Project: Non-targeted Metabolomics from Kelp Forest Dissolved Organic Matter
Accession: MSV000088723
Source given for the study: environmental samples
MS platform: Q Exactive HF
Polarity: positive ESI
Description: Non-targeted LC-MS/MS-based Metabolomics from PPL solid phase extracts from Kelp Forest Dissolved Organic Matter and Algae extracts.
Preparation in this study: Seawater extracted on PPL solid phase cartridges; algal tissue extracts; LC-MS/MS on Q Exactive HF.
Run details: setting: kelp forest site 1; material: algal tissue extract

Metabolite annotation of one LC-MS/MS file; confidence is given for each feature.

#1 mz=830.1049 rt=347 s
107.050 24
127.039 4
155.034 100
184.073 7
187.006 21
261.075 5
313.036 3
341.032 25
No annotation.

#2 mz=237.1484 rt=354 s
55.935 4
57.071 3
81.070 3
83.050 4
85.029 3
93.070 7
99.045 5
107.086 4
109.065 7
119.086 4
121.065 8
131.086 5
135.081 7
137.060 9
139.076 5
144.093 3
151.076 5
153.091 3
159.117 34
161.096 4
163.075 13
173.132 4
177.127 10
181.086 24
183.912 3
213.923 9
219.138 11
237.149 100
Ion formula C14H21O3+; adduct and structure open.
Peak assignments: 57.071 C4H9+; 81.070 C6H9+; 83.050 C5H7O+; 85.029 C4H5O2+; 93.070 C7H9+; 99.045 C5H7O2+; 107.086 C8H11+; 109.065 C7H9O+; 119.086 C9H11+; 121.065 C8H9O+; 131.086 C10H11+; 135.081 C9H11O+; 137.060 C8H9O2+; 139.076 C8H11O2+ loss of C6H10O; 151.076 C9H11O2+ loss of C5H10O; 153.091 C9H13O2+ loss of C5H8O; 159.117 C12H15+ loss of C2H6O3; 161.096 C11H13O+ loss of C3H8O2; 163.075 C10H11O2+ loss of C4H10O; 173.132 C13H17+ loss of CH2O2 + H2O; 177.127 C12H17O+ loss of C2H4O2; 181.086 C10H13O3+ loss of C4H8; 219.138 C14H19O2+ loss of H2O; 237.149 precursor

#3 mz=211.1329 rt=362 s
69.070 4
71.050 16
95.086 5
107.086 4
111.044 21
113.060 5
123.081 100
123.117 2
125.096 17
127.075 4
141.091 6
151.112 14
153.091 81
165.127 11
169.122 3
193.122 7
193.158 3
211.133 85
Ion formula C12H19O3+; adduct and structure open.
Peak assignments: 71.050 C4H7O+; 95.086 C7H11+; 111.044 C6H7O2+; 113.060 C6H9O2+ loss of C6H10O; 123.081 C8H11O+ loss of C4H8O2; 125.096 C8H13O+ loss of C4H6O2; 141.091 C8H13O2+ loss of C4H6O; 151.112 C10H15O+ loss of C2H4O2; 153.091 C9H13O2+ loss of C3H6O; 165.127 C11H17O+ loss of CH2O2; 193.122 C12H17O2+ loss of H2O; 211.133 precursor

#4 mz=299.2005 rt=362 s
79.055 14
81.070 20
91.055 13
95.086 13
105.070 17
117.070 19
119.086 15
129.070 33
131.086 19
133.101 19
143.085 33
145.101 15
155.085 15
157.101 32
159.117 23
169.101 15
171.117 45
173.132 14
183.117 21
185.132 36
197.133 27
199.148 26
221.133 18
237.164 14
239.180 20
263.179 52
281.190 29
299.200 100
Ion formula C20H27O2+; adduct and structure open.
Peak assignments: 79.055 C6H7+; 81.070 C6H9+; 91.055 C7H7+; 95.086 C7H11+; 105.070 C8H9+; 117.070 C9H9+; 119.086 C9H11+; 129.070 C10H9+; 131.086 C10H11+; 133.101 C10H13+; 143.085 C11H11+; 145.101 C11H13+; 155.085 C12H11+; 157.101 C12H13+; 159.117 C12H15+; 169.101 C13H13+; 171.117 C13H15+; 173.132 C13H17+; 183.117 C14H15+; 185.132 C14H17+; 197.133 C15H17+; 199.148 C15H19+; 221.133 C17H17+ loss of C3H10O2; 237.164 C18H21+ loss of C2H6O2; 239.180 C18H23+ loss of C2H4O2; 263.179 C20H23+ loss of 2 H2O; 281.190 C20H25O+ loss of H2O; 299.200 precursor

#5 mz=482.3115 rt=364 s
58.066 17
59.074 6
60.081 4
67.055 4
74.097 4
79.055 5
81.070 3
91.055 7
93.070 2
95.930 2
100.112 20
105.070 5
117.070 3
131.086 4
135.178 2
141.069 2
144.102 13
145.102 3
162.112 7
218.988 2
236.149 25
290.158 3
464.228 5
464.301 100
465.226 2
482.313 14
Ion C26H44NO7+; neutral C26H43NO7, RDBE 6; structure open.
Peak assignments: 58.066 C3H8N+; 79.055 C6H7+; 91.055 C7H7+; 100.112 C6H14N+; 105.070 C8H9+; 144.102 C7H14NO2+; 162.112 C7H16NO3+; 236.149 C10H22NO5+; 464.301 C26H42NO6+ loss of H2O; 482.313 precursor

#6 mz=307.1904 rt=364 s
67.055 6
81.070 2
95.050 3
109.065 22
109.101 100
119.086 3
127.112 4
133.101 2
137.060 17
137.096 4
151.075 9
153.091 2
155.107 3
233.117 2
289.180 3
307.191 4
Ion formula C18H27O4+; adduct and structure open.
Peak assignments: 67.055 C5H7+; 109.065 C7H9O+; 109.101 C8H13+; 137.060 C8H9O2+; 151.075 C9H11O2+; 307.191 precursor

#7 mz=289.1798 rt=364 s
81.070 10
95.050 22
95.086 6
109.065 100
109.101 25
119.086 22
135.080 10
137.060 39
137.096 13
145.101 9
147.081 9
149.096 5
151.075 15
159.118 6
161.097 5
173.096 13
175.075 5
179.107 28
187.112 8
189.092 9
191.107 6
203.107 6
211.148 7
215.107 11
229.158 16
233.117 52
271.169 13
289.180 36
Ion formula C18H25O3+; adduct and structure open.
Peak assignments: 81.070 C6H9+; 95.050 C6H7O+; 95.086 C7H11+; 109.065 C7H9O+; 109.101 C8H13+; 119.086 C9H11+; 135.080 C9H11O+; 137.060 C8H9O2+; 137.096 C9H13O+; 145.101 C11H13+; 147.081 C10H11O+; 149.096 C10H13O+; 151.075 C9H11O2+; 159.118 C12H15+; 161.097 C11H13O+; 173.096 C12H13O+; 179.107 C11H15O2+; 187.112 C13H15O+; 189.092 C12H13O2+; 191.107 C12H15O2+ loss of C6H10O; 203.107 C13H15O2+ loss of C5H10O; 215.107 C14H15O2+ loss of C4H10O; 233.117 C14H17O3+ loss of C4H8; 271.169 C18H23O2+ loss of H2O; 289.180 precursor

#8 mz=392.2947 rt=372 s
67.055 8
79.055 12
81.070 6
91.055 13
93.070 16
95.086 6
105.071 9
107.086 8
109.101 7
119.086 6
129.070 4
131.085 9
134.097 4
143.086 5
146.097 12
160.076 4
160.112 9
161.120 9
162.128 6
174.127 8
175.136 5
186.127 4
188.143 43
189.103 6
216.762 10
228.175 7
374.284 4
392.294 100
Ion formula C27H38NO+; adduct and structure open.
Peak assignments: 67.055 C5H7+; 79.055 C6H7+; 81.070 C6H9+; 91.055 C7H7+; 93.070 C7H9+; 95.086 C7H11+; 105.071 C8H9+; 107.086 C8H11+; 109.101 C8H13+; 119.086 C9H11+; 129.070 C10H9+; 131.085 C10H11+; 134.097 C9H12N+; 143.086 C11H11+; 146.097 C10H12N+; 160.076 C10H10NO+; 160.112 C11H14N+; 161.120 C11H15N+•; 162.128 C11H16N+; 174.127 C12H16N+; 175.136 C12H17N+•; 186.127 C13H16N+; 188.143 C13H18N+; 228.175 C16H22N+; 392.294 precursor

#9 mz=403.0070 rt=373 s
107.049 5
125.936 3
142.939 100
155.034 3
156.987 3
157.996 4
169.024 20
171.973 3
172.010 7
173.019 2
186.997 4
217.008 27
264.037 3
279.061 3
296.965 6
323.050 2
No confident match or formula.

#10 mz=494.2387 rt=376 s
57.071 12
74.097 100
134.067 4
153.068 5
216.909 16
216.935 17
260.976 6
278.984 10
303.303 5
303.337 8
No annotation.

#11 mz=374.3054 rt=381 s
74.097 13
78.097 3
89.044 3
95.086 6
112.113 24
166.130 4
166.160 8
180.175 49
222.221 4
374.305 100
Best ion formula, uncertain: C24H40NO2+.
Peak assignments: 74.097 C4H12N+; 95.086 C7H11+; 112.113 C7H14N+; 166.160 C11H20N+; 180.175 C12H22N+; 374.305 precursor

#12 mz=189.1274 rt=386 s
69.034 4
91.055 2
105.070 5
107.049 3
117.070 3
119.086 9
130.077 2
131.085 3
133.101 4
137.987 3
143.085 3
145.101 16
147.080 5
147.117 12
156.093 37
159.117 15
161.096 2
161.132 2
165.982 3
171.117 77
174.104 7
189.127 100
Ion formula C13H17O+; adduct and structure open.
Peak assignments: 69.034 C4H5O+; 105.070 C8H9+ loss of C5H8O; 119.086 C9H11+ loss of C4H6O; 133.101 C10H13+ loss of C3H4O; 143.085 C11H11+ loss of C2H6O; 145.101 C11H13+ loss of C2H4O; 147.080 C10H11O+ loss of C3H6; 147.117 C11H15+ loss of C2H2O; 156.093 C12H12+•; 159.117 C12H15+ loss of CH2O; 171.117 C13H15+ loss of H2O; 189.127 precursor

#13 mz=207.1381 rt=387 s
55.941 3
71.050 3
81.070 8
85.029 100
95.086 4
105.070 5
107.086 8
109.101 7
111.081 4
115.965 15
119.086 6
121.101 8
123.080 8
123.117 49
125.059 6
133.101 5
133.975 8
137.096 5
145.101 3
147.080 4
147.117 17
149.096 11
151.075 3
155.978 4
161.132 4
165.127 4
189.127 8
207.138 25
Ion formula C13H19O2+; adduct and structure open.
Peak assignments: 81.070 C6H9+; 85.029 C4H5O2+; 95.086 C7H11+; 105.070 C8H9+; 107.086 C8H11+; 109.101 C8H13+ loss of C5H6O2; 119.086 C9H11+ loss of C4H8O2; 121.101 C9H13+ loss of C4H6O2; 123.080 C8H11O+ loss of C5H8O; 123.117 C9H15+ loss of C4H4O2; 125.059 C7H9O2+ loss of C6H10; 133.101 C10H13+ loss of C3H6O2; 137.096 C9H13O+ loss of C4H6O; 147.080 C10H11O+ loss of C3H8O; 147.117 C11H15+ loss of C2H4O2; 149.096 C10H13O+ loss of C3H6O; 161.132 C12H17+ loss of CH2O2; 189.127 C13H17O+ loss of H2O; 207.138 precursor

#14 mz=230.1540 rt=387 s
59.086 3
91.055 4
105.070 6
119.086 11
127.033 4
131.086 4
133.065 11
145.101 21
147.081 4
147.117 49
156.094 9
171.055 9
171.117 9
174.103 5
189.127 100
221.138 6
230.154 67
Ion formula C15H20NO+; adduct and structure open.
Peak assignments: 105.070 C8H9+; 119.086 C9H11+; 133.065 C9H9O+ loss of C6H11N; 145.101 C11H13+ loss of C4H7NO; 147.081 C10H11O+ loss of C5H9N; 147.117 C11H15+ loss of C4H5NO; 171.117 C13H15+ loss of C2H5NO; 189.127 C13H17O+ loss of C2H3N; 230.154 precursor

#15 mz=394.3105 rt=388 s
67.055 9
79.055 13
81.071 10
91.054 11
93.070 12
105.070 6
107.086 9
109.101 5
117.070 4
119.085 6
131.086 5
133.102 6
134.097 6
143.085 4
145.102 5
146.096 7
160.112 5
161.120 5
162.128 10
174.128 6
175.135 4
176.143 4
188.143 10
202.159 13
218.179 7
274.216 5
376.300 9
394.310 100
Ion formula C27H40NO+; adduct and structure open.
Peak assignments: 67.055 C5H7+; 79.055 C6H7+; 81.071 C6H9+; 91.054 C7H7+; 93.070 C7H9+; 105.070 C8H9+; 107.086 C8H11+; 109.101 C8H13+; 117.070 C9H9+; 119.085 C9H11+; 131.086 C10H11+; 133.102 C10H13+; 134.097 C9H12N+; 143.085 C11H11+; 145.102 C11H13+; 146.096 C10H12N+; 160.112 C11H14N+; 161.120 C11H15N+•; 162.128 C11H16N+; 174.128 C12H16N+; 175.135 C12H17N+•; 176.143 C12H18N+; 188.143 C13H18N+; 202.159 C14H20N+; 376.300 C27H38N+ loss of H2O; 394.310 precursor

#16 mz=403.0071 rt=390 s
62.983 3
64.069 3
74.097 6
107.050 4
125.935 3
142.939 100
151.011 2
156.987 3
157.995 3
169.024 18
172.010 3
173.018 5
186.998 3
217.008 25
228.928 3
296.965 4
No annotation.

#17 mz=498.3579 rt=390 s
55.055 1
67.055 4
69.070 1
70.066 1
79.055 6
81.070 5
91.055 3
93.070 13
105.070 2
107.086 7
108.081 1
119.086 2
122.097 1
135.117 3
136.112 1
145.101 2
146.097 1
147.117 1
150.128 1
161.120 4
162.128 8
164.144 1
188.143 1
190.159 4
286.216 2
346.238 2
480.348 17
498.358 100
Ion formula C31H48NO4+; adduct and structure open.
Peak assignments: 55.055 C4H7+; 67.055 C5H7+; 69.070 C5H9+; 70.066 C4H8N+; 79.055 C6H7+; 81.070 C6H9+; 91.055 C7H7+; 93.070 C7H9+; 105.070 C8H9+; 107.086 C8H11+; 108.081 C7H10N+; 119.086 C9H11+; 122.097 C8H12N+; 135.117 C10H15+; 136.112 C9H14N+; 145.101 C11H13+; 146.097 C10H12N+; 147.117 C11H15+; 150.128 C10H16N+; 161.120 C11H15N+•; 162.128 C11H16N+; 164.144 C11H18N+; 188.143 C13H18N+; 190.159 C13H20N+; 346.238 C21H32NO3+; 480.348 C31H46NO3+ loss of H2O; 498.358 precursor

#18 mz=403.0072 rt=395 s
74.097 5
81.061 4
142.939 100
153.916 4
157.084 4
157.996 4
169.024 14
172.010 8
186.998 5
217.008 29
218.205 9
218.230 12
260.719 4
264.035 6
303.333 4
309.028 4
No confident match or formula.

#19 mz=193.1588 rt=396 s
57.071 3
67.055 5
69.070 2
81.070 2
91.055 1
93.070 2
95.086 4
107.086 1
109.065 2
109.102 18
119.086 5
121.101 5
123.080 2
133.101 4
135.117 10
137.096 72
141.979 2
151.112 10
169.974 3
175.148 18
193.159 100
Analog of Cashmeran (CC1C(C)(C)C2=C(C(=O)CCC2)C1(C)C); mass difference -14.0157, -CH2. 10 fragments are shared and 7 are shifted. Likely C13H20O, observed as [M+H]+. Likely change: one CH2 fewer (demethylated form or lower homolog). The scaffold is a hypothesis.
Peak assignments: 67.055 C5H7+; 69.070 C5H9+; 81.070 C6H9+; 91.055 C7H7+; 93.070 C7H9+; 95.086 C7H11+ loss of C6H10O; 107.086 C8H11+ loss of C5H10O; 109.065 C7H9O+ loss of C6H12; 109.102 C8H13+ loss of C5H8O; 119.086 C9H11+ loss of C4H10O; 121.101 C9H13+ loss of C4H8O; 123.080 C8H11O+ loss of C5H10; 133.101 C10H13+ loss of C3H8O; 135.117 C10H15+ loss of C3H6O; 137.096 C9H13O+ loss of C4H8; 151.112 C10H15O+ loss of C3H6; 175.148 C13H19+ loss of H2O; 193.159 precursor

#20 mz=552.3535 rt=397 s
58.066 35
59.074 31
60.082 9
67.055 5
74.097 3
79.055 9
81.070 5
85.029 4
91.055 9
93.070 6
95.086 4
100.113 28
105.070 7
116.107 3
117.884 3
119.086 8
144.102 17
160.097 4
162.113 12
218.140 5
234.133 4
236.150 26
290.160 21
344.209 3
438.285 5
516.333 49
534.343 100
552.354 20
Ion formula C30H50NO8+; adduct and structure open.
Peak assignments: 58.066 C3H8N+; 60.082 C3H10N+; 67.055 C5H7+; 79.055 C6H7+; 81.070 C6H9+; 91.055 C7H7+; 93.070 C7H9+; 95.086 C7H11+; 100.113 C6H14N+; 105.070 C8H9+; 119.086 C9H11+; 144.102 C7H14NO2+; 160.097 C7H14NO3+; 162.113 C7H16NO3+; 218.140 C10H20NO4+; 234.133 C10H20NO5+; 236.150 C10H22NO5+; 438.285 C24H40NO6+; 516.333 C30H46NO6+ loss of 2 H2O; 534.343 C30H48NO7+ loss of H2O; 552.354 precursor

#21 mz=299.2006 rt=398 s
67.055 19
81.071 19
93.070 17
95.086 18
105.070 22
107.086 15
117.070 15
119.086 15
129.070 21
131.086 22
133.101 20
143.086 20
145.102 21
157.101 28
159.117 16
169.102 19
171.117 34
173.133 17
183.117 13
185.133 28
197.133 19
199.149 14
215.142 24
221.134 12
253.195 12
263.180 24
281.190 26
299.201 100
Ion formula C20H27O2+; adduct and structure open.
Peak assignments: 67.055 C5H7+; 81.071 C6H9+; 93.070 C7H9+; 95.086 C7H11+; 105.070 C8H9+; 107.086 C8H11+; 117.070 C9H9+; 119.086 C9H11+; 129.070 C10H9+; 131.086 C10H11+; 133.101 C10H13+; 143.086 C11H11+; 145.102 C11H13+; 157.101 C12H13+; 159.117 C12H15+; 169.102 C13H13+; 171.117 C13H15+; 173.133 C13H17+; 183.117 C14H15+; 185.133 C14H17+; 197.133 C15H17+; 199.149 C15H19+; 221.134 C17H17+ loss of C3H10O2; 253.195 C19H25+ loss of CH2O2; 263.180 C20H23+ loss of 2 H2O; 281.190 C20H25O+ loss of H2O; 299.201 precursor

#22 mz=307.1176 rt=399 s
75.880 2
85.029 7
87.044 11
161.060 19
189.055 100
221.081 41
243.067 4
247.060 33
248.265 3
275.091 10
C16H19O6+; most likely C16H18O6 as [M+H]+. No structure assigned.
Peak assignments: 85.029 C4H5O2+; 87.044 C4H7O2+; 161.060 C10H9O2+; 189.055 C11H9O3+; 221.081 C12H13O4+ loss of C4H6O2; 247.060 C13H11O5+ loss of C3H8O
